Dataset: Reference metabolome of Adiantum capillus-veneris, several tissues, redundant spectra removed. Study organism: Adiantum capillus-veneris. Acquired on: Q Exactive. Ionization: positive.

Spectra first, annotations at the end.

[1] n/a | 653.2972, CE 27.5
225.1379 ... 590 | 429.1719 ... 400 | 447.2191 ... 410 [C29H27N4O+] | 459.2223 ... 740 | 487.2157 ... 1180 [C33H29NO3+•] | 533.2570 ... 430 [C33H33N4O3+] | 561.2499 ... 10000 [C34H33N4O4+ (C3H8O3 lost)] | 562.2526 ... 440 | 589.2442 ... 870 [C35H33N4O5+ (C2H8O2 lost)] | 621.2708 ... 9590 [C36H37N4O6+ (CH4O lost)]
[2] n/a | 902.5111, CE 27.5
69.0343 ... 3540 [C4H5O+] | 85.0291 ... 10000 [C4H5O2+] | 87.0083 ... 4910 [C3H3O3+] | 95.0861 ... 4089 [C7H11+] | 97.0289 ... 3821 [C5H5O2+] | 105.0187 ... 9912 [C3H5O4+] | 109.0288 ... 3550 [C6H5O2+] | 127.0392 ... 8711 [C6H7O3+] | 145.0496 ... 3269 [C6H9O4+] | 231.0500 ... 4980 [C9H11O7+]
[3] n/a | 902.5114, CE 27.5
69.0343 ... 3569 [C4H5O+] | 85.0291 ... 10000 [C4H5O2+] | 87.0083 ... 4441 [C3H3O3+] | 95.0861 ... 3430 [C7H11+] | 97.0290 ... 3999 [C5H5O2+] | 105.0187 ... 8389 [C3H5O4+] | 109.0288 ... 3521 [C6H5O2+] | 127.0392 ... 8252 [C6H7O3+] | 145.0496 ... 3149 [C6H9O4+] | 231.0501 ... 4441 [C9H11O7+]
[4] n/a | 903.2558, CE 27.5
97.0653 ... 1880 [C6H9O+] | 137.0598 ... 5361 [C8H9O2+] | 145.0285 ... 4729 [C9H5O2+] | 177.0547 ... 10000 [C10H9O3+] | 231.0652 ... 1360 [C13H11O4+] | 233.1173 ... 4070 [C14H17O3+] | 250.1439 ... 2971 | 287.0550 ... 4170 [C15H11O6+] | 291.0863 ... 4199 [C15H15O6+] | 309.0969 ... 1890 [C15H17O7+]
[5] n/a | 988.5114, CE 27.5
69.0343 ... 3789 [C4H5O+] | 81.0342 ... 3770 [C5H5O+] | 85.0291 ... 8242 [C4H5O2+] | 95.0861 ... 3679 [C7H11+] | 97.0290 ... 3899 [C5H5O2+] | 105.0187 ... 3730 [C3H5O4+] | 109.0288 ... 6191 [C6H5O2+] | 127.0392 ... 10000 [C6H7O3+] | 231.0500 ... 4150 [C9H11O7+] | 273.0605 ... 8608 [C11H13O8+]

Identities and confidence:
1 (653.2972): Ion C37H41N4O7+, likely [M+H]+ of C37H40N4O7; structure open.
Candidates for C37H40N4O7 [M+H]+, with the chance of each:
C=Cc1c2[nH]c(c1C)C=C1N=C(C(=C(O)C(=O)OC)C3=NC(=CC4=NC(=C2)C(C)=C4CC)C(C)=C3C(=O)OC)C(CCC(=O)OC)C1C (0.14)
C=Cc1c(C)c2cc3nc(c4c5nc(cc6[nH]c(cc1[nH]2)c(C)c6CC)C(C)=C5C(=O)OC4(OC)C(=O)OC)C(CCC(=O)OC)C3C (0.08)
not listed (0.78)
2 (902.5111): Ion C45H76NO17+, likely [M+NH4]+ of C45H72O17; structure open.
3 (902.5114): Ion C45H76NO17+, likely [M+NH4]+ of C45H72O17; structure open.
4 (903.2558): Composition C42H47O22+; not identified further.
5 (988.5114): Ion C48H78NO20+, likely [M+NH4]+ of C48H74O20; structure open.
